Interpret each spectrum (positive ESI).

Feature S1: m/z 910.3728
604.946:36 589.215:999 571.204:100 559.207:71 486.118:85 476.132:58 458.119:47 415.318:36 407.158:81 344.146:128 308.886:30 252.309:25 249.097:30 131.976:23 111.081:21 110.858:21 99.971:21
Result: Unknown. Retention time: 446 s.

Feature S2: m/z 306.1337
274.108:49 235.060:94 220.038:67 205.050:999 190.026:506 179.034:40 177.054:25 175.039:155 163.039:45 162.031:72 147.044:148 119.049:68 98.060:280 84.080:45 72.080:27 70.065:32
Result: Ion formula C16H20NO5+; adduct and structure open. Confidence 0.99. Retention time: 447 s.
Fragment ions: 84.080 = C5H10N+ | 98.060 = C5H8NO+ | 119.049 = C8H7O+ | 147.044 = C9H7O2+ | 163.039 = C9H7O3+ | 175.039 = C10H7O3+ | 190.026 = C10H6O4+• | 205.050 = C11H9O4+ | 235.060 = C12H11O5+

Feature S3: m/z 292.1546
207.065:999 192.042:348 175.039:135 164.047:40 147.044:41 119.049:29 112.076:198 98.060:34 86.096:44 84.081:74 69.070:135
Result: Ion formula C16H22NO4+; adduct and structure open. Likely class: Cinnamic acids and derivatives. Confidence 1.00. Retention time: 449 s.
Fragment ions: 69.070 = C5H9+ | 84.081 = C5H10N+ | 86.096 = C5H12N+ | 112.076 = C6H10NO+ | 147.044 = C9H7O2+ | 175.039 = C10H7O3+ | 192.042 = C10H8O4+• | 207.065 = C11H11O4+

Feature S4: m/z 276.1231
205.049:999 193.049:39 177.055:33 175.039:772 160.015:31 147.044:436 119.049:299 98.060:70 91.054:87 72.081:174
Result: Ion formula C15H18NO4+; adduct and structure open. Likely class: Benzodioxoles. Confidence 1.00. Retention time: 441 s.
Fragment ions: 72.081 = C4H10N+ | 91.054 = C7H7+ | 98.060 = C5H8NO+ | 119.049 = C8H7O+ | 147.044 = C9H7O2+ | 175.039 = C10H7O3+ | 205.049 = C11H9O4+

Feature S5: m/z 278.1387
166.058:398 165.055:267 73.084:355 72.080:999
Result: Ion formula C15H20NO4+; adduct and structure open. Confidence 0.99. Retention time: 443 s.
Fragment ions: 72.080 = C4H10N+ | 165.055 = C9H9O3+

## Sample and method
Species: Piper
MS platform: Orbitrap ID-X
Study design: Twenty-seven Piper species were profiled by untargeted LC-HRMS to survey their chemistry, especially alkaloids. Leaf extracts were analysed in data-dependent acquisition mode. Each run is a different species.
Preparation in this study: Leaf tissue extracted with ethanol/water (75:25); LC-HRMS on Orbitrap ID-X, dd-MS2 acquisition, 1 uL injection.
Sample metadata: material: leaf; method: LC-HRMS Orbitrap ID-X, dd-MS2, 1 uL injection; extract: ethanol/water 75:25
Title: Piper Plants LC-HRMS Screening
Keywords: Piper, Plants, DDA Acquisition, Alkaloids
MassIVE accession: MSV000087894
